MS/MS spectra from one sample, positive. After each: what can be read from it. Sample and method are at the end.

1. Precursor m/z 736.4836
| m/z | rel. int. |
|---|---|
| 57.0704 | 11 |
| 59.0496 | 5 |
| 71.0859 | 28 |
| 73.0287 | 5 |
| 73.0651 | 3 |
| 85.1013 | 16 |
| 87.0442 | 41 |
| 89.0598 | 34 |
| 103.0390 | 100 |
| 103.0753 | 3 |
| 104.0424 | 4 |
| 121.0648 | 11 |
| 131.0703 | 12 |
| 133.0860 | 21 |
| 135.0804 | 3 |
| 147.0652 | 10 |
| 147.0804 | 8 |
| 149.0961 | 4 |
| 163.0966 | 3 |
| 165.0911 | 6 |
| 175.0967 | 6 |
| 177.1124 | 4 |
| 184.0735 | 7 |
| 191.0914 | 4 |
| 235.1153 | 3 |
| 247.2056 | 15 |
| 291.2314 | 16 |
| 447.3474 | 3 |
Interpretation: Ion C37H70NO13+, likely [M+NH4]+ of C37H66O13; structure open. Class: Phenol ethers. tR 267 s.
Assigned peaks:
- 57.0704 C4H9+
- 59.0496 C3H7O+
- 71.0859 C5H11+
- 73.0287 C3H5O2+
- 85.1013 C6H13+
- 87.0442 C4H7O2+
- 89.0598 C4H9O2+
- 103.0390 C4H7O3+
- 121.0648 C8H9O+
- 131.0703 C6H11O3+
- 133.0860 C6H13O3+
- 147.0652 C6H11O4+
- 147.0804 C10H11O+
- 165.0911 C10H13O2+
- 175.0967 C8H15O4+
- 177.1124 C8H17O4+
- 247.2056 C17H27O+
- 291.2314 C19H31O2+
Possible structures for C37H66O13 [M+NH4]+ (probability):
- CCCCCCCCCc1ccc(OCCOCCOCCOCCOCCOCCOCCOCCOCCOCCOCC(=O)O)cc1 0.45
- CCC(C)CCC(CC)c1ccc(OCCOCCOCCOCCOCCOCCOCCOCCOCCOCCOCC(=O)O)cc1 0.07
- none of these 0.48

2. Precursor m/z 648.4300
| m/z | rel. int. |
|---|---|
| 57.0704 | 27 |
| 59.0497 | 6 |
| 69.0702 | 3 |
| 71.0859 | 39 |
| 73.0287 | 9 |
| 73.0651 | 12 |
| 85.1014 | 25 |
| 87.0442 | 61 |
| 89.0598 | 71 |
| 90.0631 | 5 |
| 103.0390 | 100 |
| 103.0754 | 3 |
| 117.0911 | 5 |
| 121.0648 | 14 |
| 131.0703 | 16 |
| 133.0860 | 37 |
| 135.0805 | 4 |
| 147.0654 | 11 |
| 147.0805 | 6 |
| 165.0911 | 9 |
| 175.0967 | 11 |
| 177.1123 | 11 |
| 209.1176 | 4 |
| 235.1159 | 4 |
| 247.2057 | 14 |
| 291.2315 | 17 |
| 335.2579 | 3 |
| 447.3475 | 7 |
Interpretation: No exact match. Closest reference: Nonoxynol-9, CCCCCCCCCc1ccc(OCCOCCOCCOCCOCCOCCOCCOCCOCCO)cc1 ([M+NH4]+ 634.4525), shifted by +13.9793 (+O -H2). So [M+NH4]+ of C33H58O11. The scaffold is a hypothesis. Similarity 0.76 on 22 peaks. tR 269 s.
Assigned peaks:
- 57.0704 C4H9+
- 71.0859 C5H11+
- 85.1014 C6H13+
- 87.0442 C4H7O2+
- 89.0598 C4H9O2+
- 103.0390 C4H7O3+
- 121.0648 C8H9O+
- 131.0703 C6H11O3+
- 133.0860 C6H13O3+
- 135.0805 C9H11O+
- 147.0654 C6H11O4+
- 147.0805 C10H11O+
- 165.0911 C10H13O2+
- 175.0967 C8H15O4+
- 177.1123 C8H17O4+
- 209.1176 C12H17O3+
- 247.2057 C17H27O+
- 291.2315 C19H31O2+
- 335.2579 C21H35O3+

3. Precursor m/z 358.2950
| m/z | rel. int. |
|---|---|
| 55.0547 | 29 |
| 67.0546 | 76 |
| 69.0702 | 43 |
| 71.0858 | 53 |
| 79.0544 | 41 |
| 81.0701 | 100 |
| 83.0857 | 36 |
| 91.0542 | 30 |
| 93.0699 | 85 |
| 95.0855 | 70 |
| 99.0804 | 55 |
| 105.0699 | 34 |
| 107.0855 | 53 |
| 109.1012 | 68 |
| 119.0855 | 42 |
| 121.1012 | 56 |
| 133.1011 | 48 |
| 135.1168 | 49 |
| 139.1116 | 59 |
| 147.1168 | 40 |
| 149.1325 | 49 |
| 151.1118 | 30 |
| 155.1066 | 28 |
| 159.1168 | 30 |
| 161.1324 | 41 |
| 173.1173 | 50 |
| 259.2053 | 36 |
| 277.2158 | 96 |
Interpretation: Ion formula C20H40NO4+; adduct and structure open. tR 271 s.
Assigned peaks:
- 55.0547 C4H7+
- 67.0546 C5H7+
- 69.0702 C5H9+
- 71.0858 C5H11+
- 79.0544 C6H7+
- 81.0701 C6H9+
- 83.0857 C6H11+
- 91.0542 C7H7+
- 93.0699 C7H9+
- 95.0855 C7H11+
- 99.0804 C6H11O+
- 105.0699 C8H9+
- 107.0855 C8H11+
- 109.1012 C8H13+
- 119.0855 C9H11+
- 121.1012 C9H13+
- 133.1011 C10H13+
- 135.1168 C10H15+
- 139.1116 C9H15O+
- 147.1168 C11H15+
- 149.1325 C11H17+
- 151.1118 C10H15O+
- 155.1066 C9H15O2+
- 159.1168 C12H15+ (C8H25NO4 lost)
- 161.1324 C12H17+ (C8H23NO4 lost)
- 173.1173 C9H17O3+ (C11H23NO lost)
- 259.2053 C18H27O+ (C2H13NO3 lost)
- 277.2158 C18H29O2+ (C2H11NO2 lost)

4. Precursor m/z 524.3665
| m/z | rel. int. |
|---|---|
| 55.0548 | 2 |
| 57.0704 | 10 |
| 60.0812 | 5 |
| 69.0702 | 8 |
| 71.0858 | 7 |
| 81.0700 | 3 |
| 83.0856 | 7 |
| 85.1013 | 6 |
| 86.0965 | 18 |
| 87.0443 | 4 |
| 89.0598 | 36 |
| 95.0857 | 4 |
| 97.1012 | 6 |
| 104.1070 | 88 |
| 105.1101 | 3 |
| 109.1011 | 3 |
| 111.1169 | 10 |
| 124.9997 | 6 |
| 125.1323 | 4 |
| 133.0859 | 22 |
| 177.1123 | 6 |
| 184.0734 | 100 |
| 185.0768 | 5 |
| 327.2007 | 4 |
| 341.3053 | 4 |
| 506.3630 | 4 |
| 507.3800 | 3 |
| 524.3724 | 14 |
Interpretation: Ion formula C26H55NO7P+; adduct and structure open. Class: Glycerophospholipids. tR 272 s.
Assigned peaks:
- 57.0704 C4H9+
- 60.0812 C3H10N+
- 69.0702 C5H9+
- 71.0858 C5H11+
- 83.0856 C6H11+
- 85.1013 C6H13+
- 86.0965 C5H12N+
- 95.0857 C7H11+
- 97.1012 C7H13+
- 104.1070 C5H14NO+
- 111.1169 C8H15+
- 124.9997 C2H6O4P+
- 125.1323 C9H17+
- 184.0734 C5H15NO4P+
- 341.3053 C21H41O3+ (C5H14NO4P lost)
- 506.3630 C26H53NO6P+ (H2O lost)
- 524.3724 C26H55NO7P+ precursor

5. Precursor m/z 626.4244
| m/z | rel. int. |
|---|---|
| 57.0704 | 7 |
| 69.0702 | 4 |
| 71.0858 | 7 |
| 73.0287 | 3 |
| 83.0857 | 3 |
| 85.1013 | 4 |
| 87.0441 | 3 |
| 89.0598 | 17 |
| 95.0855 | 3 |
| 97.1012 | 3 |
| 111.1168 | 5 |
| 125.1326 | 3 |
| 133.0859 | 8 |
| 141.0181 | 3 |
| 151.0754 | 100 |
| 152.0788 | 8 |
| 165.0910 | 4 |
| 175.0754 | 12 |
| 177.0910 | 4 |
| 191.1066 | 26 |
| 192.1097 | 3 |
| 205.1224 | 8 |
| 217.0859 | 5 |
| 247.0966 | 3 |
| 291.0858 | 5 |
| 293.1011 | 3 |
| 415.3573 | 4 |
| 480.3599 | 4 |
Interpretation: Ion C34H60NO9+, likely [M+NH4]+ of C34H56O9; structure open. Class: Prenol lipids. tR 272 s.
Assigned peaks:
- 57.0704 C4H9+
- 71.0858 C5H11+
- 85.1013 C6H13+
- 111.1168 C8H15+
- 151.0754 C9H11O2+
- 165.0910 C10H13O2+
- 175.0754 C11H11O2+
- 177.0910 C11H13O2+
- 191.1066 C12H15O2+
- 205.1224 C13H17O2+
- 217.0859 C13H13O3+
- 291.0858 C15H15O6+
- 415.3573 C28H47O2+

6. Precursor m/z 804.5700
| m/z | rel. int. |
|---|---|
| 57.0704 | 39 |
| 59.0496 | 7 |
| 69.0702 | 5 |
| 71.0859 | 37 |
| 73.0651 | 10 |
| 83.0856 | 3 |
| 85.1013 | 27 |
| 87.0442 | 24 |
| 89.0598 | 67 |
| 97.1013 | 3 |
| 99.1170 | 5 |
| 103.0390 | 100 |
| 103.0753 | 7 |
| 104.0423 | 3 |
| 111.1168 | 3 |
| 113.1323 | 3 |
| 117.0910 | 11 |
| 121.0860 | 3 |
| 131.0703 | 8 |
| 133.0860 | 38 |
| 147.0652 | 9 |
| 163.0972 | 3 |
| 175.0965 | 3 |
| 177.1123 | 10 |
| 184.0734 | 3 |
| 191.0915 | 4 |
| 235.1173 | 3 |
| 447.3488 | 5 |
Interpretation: Ion C39H82NO15+, likely [M+NH4]+ of C39H78O15; structure open. Class: Carboxylic acids and derivatives. tR 277 s.
Assigned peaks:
- 57.0704 C4H9+
- 59.0496 C3H7O+
- 69.0702 C5H9+
- 71.0859 C5H11+
- 73.0651 C4H9O+
- 85.1013 C6H13+
- 87.0442 C4H7O2+
- 89.0598 C4H9O2+
- 99.1170 C7H15+
- 103.0390 C4H7O3+
- 103.0753 C5H11O2+
- 117.0910 C6H13O2+
- 131.0703 C6H11O3+
- 133.0860 C6H13O3+
- 147.0652 C6H11O4+
- 177.1123 C8H17O4+
Possible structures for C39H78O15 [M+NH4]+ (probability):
- CCCCCCCCCCCCCOCCOCCOCCOCCOCCOCCOCCOCCOCCOCCOCCOCCOCC(=O)O 0.44
- CCCCCCCCCCCCCOC(=O)COCCOCCOCCOCCOCCOCCOCCOCCOCCOCCOCCOCCO (in silico) 0.03
- CCCCCCCCCCCCOCCOCCOCCOCCOCCOCCOCCOCCOCCOCCOCCOCCOCC(=O)OC 0.03
- none of these 0.50

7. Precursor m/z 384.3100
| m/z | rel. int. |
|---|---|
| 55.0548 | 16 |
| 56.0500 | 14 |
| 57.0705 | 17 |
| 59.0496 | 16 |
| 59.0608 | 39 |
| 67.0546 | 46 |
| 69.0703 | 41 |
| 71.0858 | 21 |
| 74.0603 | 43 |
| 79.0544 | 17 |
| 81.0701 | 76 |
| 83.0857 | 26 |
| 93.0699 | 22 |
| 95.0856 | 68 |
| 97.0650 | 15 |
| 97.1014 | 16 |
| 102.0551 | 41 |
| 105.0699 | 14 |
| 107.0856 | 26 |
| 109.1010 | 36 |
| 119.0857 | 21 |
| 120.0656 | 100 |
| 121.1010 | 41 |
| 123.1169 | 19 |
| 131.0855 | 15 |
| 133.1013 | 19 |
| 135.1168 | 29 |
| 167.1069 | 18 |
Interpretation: Level 3: related to FA 18:1 amide of homoserine lactone, with +H2O (+18.0106 Da). Ion formula C22H42NO4+. The scaffold is a hypothesis. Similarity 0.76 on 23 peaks. tR 288 s.
Assigned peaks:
- 55.0548 C4H7+
- 56.0500 C3H6N+
- 57.0705 C4H9+
- 67.0546 C5H7+
- 69.0703 C5H9+
- 71.0858 C5H11+
- 74.0603 C3H8NO+
- 79.0544 C6H7+
- 81.0701 C6H9+
- 83.0857 C6H11+
- 93.0699 C7H9+
- 95.0856 C7H11+
- 97.0650 C6H9O+
- 97.1014 C7H13+
- 102.0551 C4H8NO2+
- 107.0856 C8H11+
- 109.1010 C8H13+
- 120.0656 C4H10NO3+
- 121.1010 C9H13+
- 123.1169 C9H15+
- 135.1168 C10H15+

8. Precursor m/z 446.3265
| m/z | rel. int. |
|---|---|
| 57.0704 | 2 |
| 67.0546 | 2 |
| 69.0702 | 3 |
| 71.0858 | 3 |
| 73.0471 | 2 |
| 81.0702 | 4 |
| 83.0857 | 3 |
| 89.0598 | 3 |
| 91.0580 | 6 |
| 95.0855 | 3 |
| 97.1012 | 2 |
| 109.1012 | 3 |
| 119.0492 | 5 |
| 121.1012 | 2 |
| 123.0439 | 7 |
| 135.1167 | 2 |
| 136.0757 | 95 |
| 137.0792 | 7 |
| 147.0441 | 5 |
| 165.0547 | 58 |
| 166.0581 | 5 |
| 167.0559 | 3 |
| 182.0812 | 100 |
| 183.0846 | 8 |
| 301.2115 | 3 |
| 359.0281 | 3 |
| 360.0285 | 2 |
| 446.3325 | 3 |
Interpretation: Ion formula C27H44NO4+; adduct and structure open. Class: Carboxylic acids and derivatives. tR 291 s.
Assigned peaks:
- 119.0492 C8H7O+
- 123.0439 C7H7O2+
- 136.0757 C8H10NO+
- 147.0441 C9H7O2+
- 165.0547 C9H9O3+
- 182.0812 C9H12NO3+

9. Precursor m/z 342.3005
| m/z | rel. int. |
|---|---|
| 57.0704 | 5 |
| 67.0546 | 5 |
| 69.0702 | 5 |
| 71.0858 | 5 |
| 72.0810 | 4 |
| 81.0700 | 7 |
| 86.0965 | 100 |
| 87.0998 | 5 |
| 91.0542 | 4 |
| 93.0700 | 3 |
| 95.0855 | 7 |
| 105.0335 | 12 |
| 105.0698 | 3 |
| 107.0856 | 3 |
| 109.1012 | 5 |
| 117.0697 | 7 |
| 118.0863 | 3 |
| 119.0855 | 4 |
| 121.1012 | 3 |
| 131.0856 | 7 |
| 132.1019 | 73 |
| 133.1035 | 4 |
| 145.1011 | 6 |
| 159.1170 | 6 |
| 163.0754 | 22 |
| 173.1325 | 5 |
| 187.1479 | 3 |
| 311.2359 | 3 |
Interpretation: Neutral formula C20H39NO3 ([M+H]+); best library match Leu-C14:0, SMILES CC(C)CC(NC(=O)CCCCCCCCCCCCC)C(=O)O. Chain isomers are possible. tR 292 s.
Assigned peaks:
- 57.0704 C4H9+
- 67.0546 C5H7+
- 69.0702 C5H9+
- 71.0858 C5H11+
- 72.0810 C4H10N+
- 81.0700 C6H9+
- 86.0965 C5H12N+
- 91.0542 C7H7+
- 93.0700 C7H9+
- 95.0855 C7H11+
- 105.0335 C7H5O+
- 105.0698 C8H9+
- 107.0856 C8H11+
- 109.1012 C8H13+
- 117.0697 C9H9+
- 118.0863 C5H12NO2+
- 119.0855 C9H11+
- 121.1012 C9H13+
- 131.0856 C10H11+
- 132.1019 C6H14NO2+
- 145.1011 C11H13+ (C9H27NO3 lost)
- 159.1170 C12H15+ (C8H25NO3 lost)
- 173.1325 C13H17+ (C7H23NO3 lost)
- 187.1479 C14H19+ (C6H21NO3 lost)

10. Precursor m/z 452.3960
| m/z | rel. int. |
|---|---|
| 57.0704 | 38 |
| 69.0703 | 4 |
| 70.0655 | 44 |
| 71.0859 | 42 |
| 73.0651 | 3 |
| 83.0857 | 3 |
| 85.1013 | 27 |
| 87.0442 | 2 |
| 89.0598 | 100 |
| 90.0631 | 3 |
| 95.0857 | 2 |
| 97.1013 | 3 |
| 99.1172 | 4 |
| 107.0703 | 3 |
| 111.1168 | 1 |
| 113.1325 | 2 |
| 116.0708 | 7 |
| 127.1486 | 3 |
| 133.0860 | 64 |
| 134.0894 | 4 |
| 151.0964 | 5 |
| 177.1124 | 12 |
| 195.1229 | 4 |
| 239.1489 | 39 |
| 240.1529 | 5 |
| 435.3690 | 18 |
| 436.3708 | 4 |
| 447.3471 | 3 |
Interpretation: Ion formula C24H54NO6+; adduct and structure open. Class: Organooxygen compounds. tR 295 s.
Assigned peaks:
- 57.0704 C4H9+
- 69.0703 C5H9+
- 71.0859 C5H11+
- 85.1013 C6H13+
- 151.0964 C6H15O4+
- 239.1489 C10H23O6+
- 435.3690 C24H51O6+ (NH3 lost)

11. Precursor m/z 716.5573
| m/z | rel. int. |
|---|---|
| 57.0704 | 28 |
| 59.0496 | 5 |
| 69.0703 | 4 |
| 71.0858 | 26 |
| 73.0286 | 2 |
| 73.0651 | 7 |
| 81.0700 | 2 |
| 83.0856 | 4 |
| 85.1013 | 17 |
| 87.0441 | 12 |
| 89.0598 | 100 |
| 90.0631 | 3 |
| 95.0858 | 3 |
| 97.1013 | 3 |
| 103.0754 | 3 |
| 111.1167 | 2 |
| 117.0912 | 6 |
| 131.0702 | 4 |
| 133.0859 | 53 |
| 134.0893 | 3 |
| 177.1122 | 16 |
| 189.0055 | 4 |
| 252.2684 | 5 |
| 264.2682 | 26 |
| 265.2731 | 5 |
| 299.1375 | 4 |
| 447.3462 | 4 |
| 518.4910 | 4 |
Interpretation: Ion formula C36H78NO12+; adduct and structure open. Class: Organooxygen compounds. tR 297 s.
Assigned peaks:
- 57.0704 C4H9+
- 59.0496 C3H7O+
- 71.0858 C5H11+
- 73.0651 C4H9O+
- 85.1013 C6H13+
- 87.0441 C4H7O2+
- 89.0598 C4H9O2+
- 117.0912 C6H13O2+
- 133.0859 C6H13O3+
- 177.1122 C8H17O4+
- 252.2684 C17H34N+
- 264.2682 C18H34N+

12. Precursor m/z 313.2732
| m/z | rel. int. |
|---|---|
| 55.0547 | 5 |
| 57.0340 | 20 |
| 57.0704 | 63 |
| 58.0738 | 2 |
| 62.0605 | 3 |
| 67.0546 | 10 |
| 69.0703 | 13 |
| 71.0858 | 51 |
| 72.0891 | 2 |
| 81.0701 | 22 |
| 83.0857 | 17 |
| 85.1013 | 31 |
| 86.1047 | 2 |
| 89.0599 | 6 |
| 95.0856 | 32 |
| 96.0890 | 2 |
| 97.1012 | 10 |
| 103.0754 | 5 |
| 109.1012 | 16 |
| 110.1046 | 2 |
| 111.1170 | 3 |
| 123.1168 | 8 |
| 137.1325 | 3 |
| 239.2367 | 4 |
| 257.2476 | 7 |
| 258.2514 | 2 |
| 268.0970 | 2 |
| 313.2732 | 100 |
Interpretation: Ion formula C19H37O3+; adduct and structure open. Class: Glycerolipids. May be an in-source fragment. tR 298 s.
Assigned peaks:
- 55.0547 C4H7+
- 57.0340 C3H5O+
- 57.0704 C4H9+
- 67.0546 C5H7+
- 69.0703 C5H9+
- 71.0858 C5H11+
- 81.0701 C6H9+
- 83.0857 C6H11+
- 85.1013 C6H13+
- 95.0856 C7H11+
- 97.1012 C7H13+
- 103.0754 C5H11O2+
- 109.1012 C8H13+
- 111.1170 C8H15+
- 123.1168 C9H15+ (C10H22O3 lost)
- 137.1325 C10H17+ (C9H20O3 lost)
- 239.2367 C16H31O+ (C3H6O2 lost)
- 257.2476 C16H33O2+ (C3H4O lost)
- 313.2732 C19H37O3+ precursor

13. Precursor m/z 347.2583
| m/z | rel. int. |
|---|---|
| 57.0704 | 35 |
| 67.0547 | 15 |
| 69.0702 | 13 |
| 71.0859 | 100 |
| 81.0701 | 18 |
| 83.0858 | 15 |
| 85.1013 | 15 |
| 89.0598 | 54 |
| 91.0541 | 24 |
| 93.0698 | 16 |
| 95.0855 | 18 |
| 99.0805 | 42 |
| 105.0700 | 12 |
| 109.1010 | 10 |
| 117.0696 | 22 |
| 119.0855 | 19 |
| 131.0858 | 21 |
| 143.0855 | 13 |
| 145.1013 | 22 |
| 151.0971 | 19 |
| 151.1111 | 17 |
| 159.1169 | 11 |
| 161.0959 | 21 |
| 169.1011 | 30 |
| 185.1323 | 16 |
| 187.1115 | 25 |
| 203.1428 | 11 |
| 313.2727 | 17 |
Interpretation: Ion formula C22H35O3+; adduct and structure open. tR 300 s.
Assigned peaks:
- 57.0704 C4H9+
- 67.0547 C5H7+
- 69.0702 C5H9+
- 71.0859 C5H11+
- 81.0701 C6H9+
- 83.0858 C6H11+
- 85.1013 C6H13+
- 91.0541 C7H7+
- 93.0698 C7H9+
- 95.0855 C7H11+
- 99.0805 C6H11O+
- 105.0700 C8H9+
- 109.1010 C8H13+
- 117.0696 C9H9+
- 119.0855 C9H11+
- 131.0858 C10H11+
- 143.0855 C11H11+
- 145.1013 C11H13+
- 151.1111 C10H15O+ (C12H20O2 lost)
- 159.1169 C12H15+ (C10H20O3 lost)
- 161.0959 C11H13O+ (C11H22O2 lost)
- 169.1011 C13H13+ (C9H22O3 lost)
- 185.1323 C14H17+ (C8H18O3 lost)
- 187.1115 C13H15O+ (C9H20O2 lost)
- 203.1428 C14H19O+ (C8H16O2 lost)

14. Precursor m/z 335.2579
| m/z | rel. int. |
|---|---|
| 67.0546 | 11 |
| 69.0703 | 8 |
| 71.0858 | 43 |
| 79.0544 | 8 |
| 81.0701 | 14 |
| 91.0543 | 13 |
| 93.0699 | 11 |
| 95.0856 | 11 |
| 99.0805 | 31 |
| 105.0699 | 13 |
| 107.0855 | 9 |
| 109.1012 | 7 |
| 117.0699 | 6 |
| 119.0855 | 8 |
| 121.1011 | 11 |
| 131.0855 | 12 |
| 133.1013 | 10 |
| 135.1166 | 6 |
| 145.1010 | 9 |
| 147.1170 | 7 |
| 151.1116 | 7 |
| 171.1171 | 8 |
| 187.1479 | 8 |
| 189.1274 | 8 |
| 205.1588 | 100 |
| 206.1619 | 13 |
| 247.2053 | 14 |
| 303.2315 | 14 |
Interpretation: Ion formula C21H35O3+; adduct and structure open. tR 301 s.
Assigned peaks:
- 67.0546 C5H7+
- 69.0703 C5H9+
- 71.0858 C5H11+
- 79.0544 C6H7+
- 81.0701 C6H9+
- 91.0543 C7H7+
- 93.0699 C7H9+
- 95.0856 C7H11+
- 99.0805 C6H11O+
- 105.0699 C8H9+
- 107.0855 C8H11+
- 109.1012 C8H13+
- 117.0699 C9H9+
- 119.0855 C9H11+
- 121.1011 C9H13+
- 131.0855 C10H11+
- 133.1013 C10H13+
- 135.1166 C10H15+
- 145.1010 C11H13+ (C10H22O3 lost)
- 147.1170 C11H15+ (C10H20O3 lost)
- 151.1116 C10H15O+ (C11H20O2 lost)
- 171.1171 C13H15+ (C8H20O3 lost)
- 187.1479 C14H19+ (C7H16O3 lost)
- 189.1274 C13H17O+ (C8H18O2 lost)
- 205.1588 C14H21O+ (C7H14O2 lost)
- 247.2053 C17H27O+ (C4H8O2 lost)
- 303.2315 C20H31O2+ (CH4O lost)

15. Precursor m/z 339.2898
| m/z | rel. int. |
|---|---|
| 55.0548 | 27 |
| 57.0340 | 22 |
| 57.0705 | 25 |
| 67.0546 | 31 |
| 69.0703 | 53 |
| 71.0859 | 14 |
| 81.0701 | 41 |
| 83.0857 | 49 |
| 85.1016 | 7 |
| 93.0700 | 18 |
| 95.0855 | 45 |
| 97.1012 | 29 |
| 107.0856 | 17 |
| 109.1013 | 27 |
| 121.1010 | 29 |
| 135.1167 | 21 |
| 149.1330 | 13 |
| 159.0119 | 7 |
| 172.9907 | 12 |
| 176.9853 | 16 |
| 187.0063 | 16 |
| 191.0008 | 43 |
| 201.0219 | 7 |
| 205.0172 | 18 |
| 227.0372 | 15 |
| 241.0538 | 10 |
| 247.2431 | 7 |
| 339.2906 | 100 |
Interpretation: Ion formula C21H39O3+; adduct and structure open. Class: Glycerolipids. tR 303 s.
Assigned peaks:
- 55.0548 C4H7+
- 57.0340 C3H5O+
- 57.0705 C4H9+
- 67.0546 C5H7+
- 69.0703 C5H9+
- 71.0859 C5H11+
- 81.0701 C6H9+
- 83.0857 C6H11+
- 85.1016 C6H13+
- 93.0700 C7H9+
- 95.0855 C7H11+
- 97.1012 C7H13+
- 107.0856 C8H11+
- 109.1013 C8H13+
- 121.1010 C9H13+
- 135.1167 C10H15+
- 149.1330 C11H17+ (C10H22O3 lost)
- 247.2431 C18H31+ (C3H8O3 lost)
- 339.2906 C21H39O3+ precursor

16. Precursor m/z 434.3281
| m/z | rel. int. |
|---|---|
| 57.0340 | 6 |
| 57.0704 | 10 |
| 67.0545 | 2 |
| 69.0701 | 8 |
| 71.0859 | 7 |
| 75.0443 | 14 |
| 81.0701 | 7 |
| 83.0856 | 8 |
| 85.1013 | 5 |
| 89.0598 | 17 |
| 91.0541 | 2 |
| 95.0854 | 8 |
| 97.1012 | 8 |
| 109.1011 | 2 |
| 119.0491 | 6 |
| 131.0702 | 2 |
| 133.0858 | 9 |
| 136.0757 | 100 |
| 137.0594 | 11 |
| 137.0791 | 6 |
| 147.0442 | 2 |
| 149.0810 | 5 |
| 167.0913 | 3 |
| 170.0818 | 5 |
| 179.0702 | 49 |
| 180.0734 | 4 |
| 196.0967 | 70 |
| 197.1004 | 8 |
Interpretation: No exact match. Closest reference: Phe-C17:0, CCCCCCCCCCCCCCCCC(=O)NC(Cc1ccccc1)C(=O)O ([M+H]+ 418.3316), shifted by +15.9949 (+O). So [M+H]+ of C26H43NO4. The link is tentative. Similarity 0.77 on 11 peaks. tR 306 s.
Assigned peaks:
- 57.0704 C4H9+
- 69.0701 C5H9+
- 71.0859 C5H11+
- 81.0701 C6H9+
- 83.0856 C6H11+
- 85.1013 C6H13+
- 95.0854 C7H11+
- 109.1011 C8H13+
- 119.0491 C8H7O+
- 136.0757 C8H10NO+
- 137.0594 C8H9O2+
- 147.0442 C9H7O2+
- 179.0702 C10H11O3+
- 196.0967 C10H14NO3+

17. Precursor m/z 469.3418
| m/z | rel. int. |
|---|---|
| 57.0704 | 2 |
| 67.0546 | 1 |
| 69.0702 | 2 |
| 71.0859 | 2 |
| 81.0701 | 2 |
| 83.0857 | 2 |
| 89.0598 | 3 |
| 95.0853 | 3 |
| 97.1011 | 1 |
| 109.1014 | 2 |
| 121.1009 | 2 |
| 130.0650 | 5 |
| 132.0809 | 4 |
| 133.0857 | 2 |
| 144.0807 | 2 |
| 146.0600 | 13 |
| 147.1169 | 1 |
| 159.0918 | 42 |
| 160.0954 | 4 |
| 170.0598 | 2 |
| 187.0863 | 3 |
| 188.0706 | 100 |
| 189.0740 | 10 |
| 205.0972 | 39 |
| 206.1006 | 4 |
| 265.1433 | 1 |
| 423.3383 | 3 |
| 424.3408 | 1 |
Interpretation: Ion C29H45N2O3+, likely [M+H]+ of C29H44N2O3; structure open. Class: Carboxylic acids and derivatives. tR 308 s.
Assigned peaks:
- 130.0650 C9H8N+
- 146.0600 C9H8NO+
- 159.0918 C10H11N2+
- 188.0706 C11H10NO2+
- 205.0972 C11H13N2O2+

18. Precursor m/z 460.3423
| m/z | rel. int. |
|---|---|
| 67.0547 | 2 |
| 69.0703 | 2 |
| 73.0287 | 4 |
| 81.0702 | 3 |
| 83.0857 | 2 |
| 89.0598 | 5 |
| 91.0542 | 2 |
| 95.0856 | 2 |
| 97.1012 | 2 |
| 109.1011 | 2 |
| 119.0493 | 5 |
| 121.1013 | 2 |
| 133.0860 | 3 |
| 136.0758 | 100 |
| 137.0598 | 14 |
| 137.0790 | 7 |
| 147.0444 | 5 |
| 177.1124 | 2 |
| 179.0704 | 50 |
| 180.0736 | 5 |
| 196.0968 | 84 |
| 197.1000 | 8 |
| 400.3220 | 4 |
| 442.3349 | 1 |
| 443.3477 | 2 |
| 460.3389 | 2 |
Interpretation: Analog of FA 19:1 amide of phenylalanine; mass difference +15.9949, +O. So [M+H]+ of C28H45NO4. Likely change: an extra oxygen (hydroxylated or oxidized form). The scaffold is a hypothesis. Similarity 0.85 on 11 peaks. tR 310 s.
Assigned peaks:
- 67.0547 C5H7+
- 69.0703 C5H9+
- 81.0702 C6H9+
- 83.0857 C6H11+
- 91.0542 C7H7+
- 95.0856 C7H11+
- 97.1012 C7H13+
- 119.0493 C8H7O+
- 121.1013 C9H13+
- 136.0758 C8H10NO+
- 137.0598 C8H9O2+
- 147.0444 C9H7O2+
- 179.0704 C10H11O3+
- 196.0968 C10H14NO3+
- 400.3220 C26H42NO2+ (C2H4O2 lost)
- 460.3389 C28H46NO4+ precursor

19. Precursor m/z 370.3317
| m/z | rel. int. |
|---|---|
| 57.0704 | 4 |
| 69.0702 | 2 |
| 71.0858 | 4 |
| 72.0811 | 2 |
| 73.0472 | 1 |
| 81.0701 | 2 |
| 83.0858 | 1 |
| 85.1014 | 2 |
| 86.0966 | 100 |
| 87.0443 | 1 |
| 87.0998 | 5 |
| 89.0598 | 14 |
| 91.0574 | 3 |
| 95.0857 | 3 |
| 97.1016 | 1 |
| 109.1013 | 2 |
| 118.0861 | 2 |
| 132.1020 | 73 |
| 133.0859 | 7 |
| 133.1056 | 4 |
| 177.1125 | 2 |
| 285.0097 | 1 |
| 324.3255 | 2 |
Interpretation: Ion C22H44NO3+, likely [M+H]+ of C22H43NO3; structure open. Class: Carboxylic acids and derivatives. tR 314 s.
Assigned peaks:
- 86.0966 C5H12N+
- 132.1020 C6H14NO2+
Possible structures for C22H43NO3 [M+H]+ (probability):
- Leu-C16:0, CCCCCCCCCCCCCCCC(=O)NC(CC(C)C)C(=O)O 0.30
- N-Palmitoyl isoleucine, CCCCCCCCCCCCCCCC(=O)NC(C(=O)O)C(C)CC 0.09
- none of these 0.61

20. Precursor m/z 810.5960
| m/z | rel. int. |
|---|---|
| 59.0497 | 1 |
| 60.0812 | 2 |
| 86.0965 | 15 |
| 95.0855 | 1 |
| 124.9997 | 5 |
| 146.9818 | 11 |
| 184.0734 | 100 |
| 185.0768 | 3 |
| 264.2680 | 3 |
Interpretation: Ion C46H85NO8P+, likely [M+H]+ of C46H84NO8P; structure open. Class: Glycerophospholipids. tR 317 s.
Assigned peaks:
- 86.0965 C5H12N+
- 124.9997 C2H6O4P+
- 184.0734 C5H15NO4P+

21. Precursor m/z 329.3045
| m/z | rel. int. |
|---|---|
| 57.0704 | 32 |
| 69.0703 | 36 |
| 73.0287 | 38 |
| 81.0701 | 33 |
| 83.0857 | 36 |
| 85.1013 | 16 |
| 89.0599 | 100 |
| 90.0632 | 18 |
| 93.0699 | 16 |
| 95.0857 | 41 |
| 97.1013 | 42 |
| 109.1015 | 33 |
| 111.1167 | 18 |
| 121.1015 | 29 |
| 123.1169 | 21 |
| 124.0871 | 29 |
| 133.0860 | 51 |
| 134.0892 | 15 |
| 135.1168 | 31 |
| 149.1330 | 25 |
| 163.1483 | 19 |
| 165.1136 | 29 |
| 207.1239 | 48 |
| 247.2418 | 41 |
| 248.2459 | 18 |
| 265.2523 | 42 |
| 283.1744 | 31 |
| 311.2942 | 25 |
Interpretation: Ion C20H41O3+, likely [M+H]+ of C20H40O3; structure open. tR 318 s.
Assigned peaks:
- 57.0704 C4H9+
- 69.0703 C5H9+
- 73.0287 C3H5O2+
- 81.0701 C6H9+
- 83.0857 C6H11+
- 85.1013 C6H13+
- 93.0699 C7H9+
- 95.0857 C7H11+
- 97.1013 C7H13+
- 109.1015 C8H13+
- 111.1167 C8H15+
- 121.1015 C9H13+
- 123.1169 C9H15+
- 135.1168 C10H15+ (C10H26O3 lost)
- 149.1330 C11H17+ (C9H24O3 lost)
- 163.1483 C12H19+ (C8H22O3 lost)
- 247.2418 C18H31+ (C2H10O3 lost)
- 265.2523 C18H33O+ (C2H8O2 lost)
- 311.2942 C20H39O2+ (H2O lost)
Possible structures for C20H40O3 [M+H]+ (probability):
- ethyl 10-hydroxyoctadecanoate, CCCCCCCCC(O)CCCCCCCCC(=O)OCC 0.09
- ethyl 9-hydroxyoctadecanoate, CCCCCCCCCC(O)CCCCCCCC(=O)OCC 0.08
- ethyl 11-hydroxyoctadecanoate, CCCCCCCC(O)CCCCCCCCCC(=O)OCC 0.06
- none of these 0.77

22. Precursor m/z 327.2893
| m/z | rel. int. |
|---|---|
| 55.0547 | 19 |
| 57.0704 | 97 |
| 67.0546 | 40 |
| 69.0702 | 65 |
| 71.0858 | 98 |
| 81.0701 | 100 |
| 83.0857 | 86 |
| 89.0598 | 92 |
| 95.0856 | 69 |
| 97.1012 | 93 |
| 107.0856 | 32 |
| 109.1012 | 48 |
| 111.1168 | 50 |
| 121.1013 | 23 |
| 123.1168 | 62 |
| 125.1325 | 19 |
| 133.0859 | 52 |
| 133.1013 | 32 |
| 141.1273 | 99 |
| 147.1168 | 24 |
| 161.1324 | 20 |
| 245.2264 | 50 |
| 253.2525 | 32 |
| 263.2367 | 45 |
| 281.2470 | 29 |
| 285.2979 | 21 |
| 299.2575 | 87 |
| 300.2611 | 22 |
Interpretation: Ion C20H39O3+, likely [M+H]+ of C20H38O3; structure open. tR 322 s.
Assigned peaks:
- 55.0547 C4H7+
- 57.0704 C4H9+
- 67.0546 C5H7+
- 69.0702 C5H9+
- 71.0858 C5H11+
- 81.0701 C6H9+
- 83.0857 C6H11+
- 95.0856 C7H11+
- 97.1012 C7H13+
- 107.0856 C8H11+
- 109.1012 C8H13+
- 111.1168 C8H15+
- 121.1013 C9H13+
- 123.1168 C9H15+
- 125.1325 C9H17+
- 133.1013 C10H13+ (C10H26O3 lost)
- 141.1273 C9H17O+ (C11H22O2 lost)
- 147.1168 C11H15+ (C9H24O3 lost)
- 161.1324 C12H17+ (C8H22O3 lost)
- 245.2264 C18H29+ (C2H10O3 lost)
- 253.2525 C17H33O+ (C3H6O2 lost)
- 263.2367 C18H31O+ (C2H8O2 lost)
- 281.2470 C18H33O2+ (C2H6O lost)
- 299.2575 C18H35O3+ (C2H4 lost)
Possible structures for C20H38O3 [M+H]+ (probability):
- ethyl 10-oxooctadecanoate, CCCCCCCCC(=O)CCCCCCCCC(=O)OCC 0.24
- none of these 0.76

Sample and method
Source: Homo sapiens
MS platform: Q Exactive
Method: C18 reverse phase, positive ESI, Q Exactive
Extract: ethanol-water (9:1)
Material: feces
Time: day 8
Keywords: SEED, untargeted metabolomics, fecal
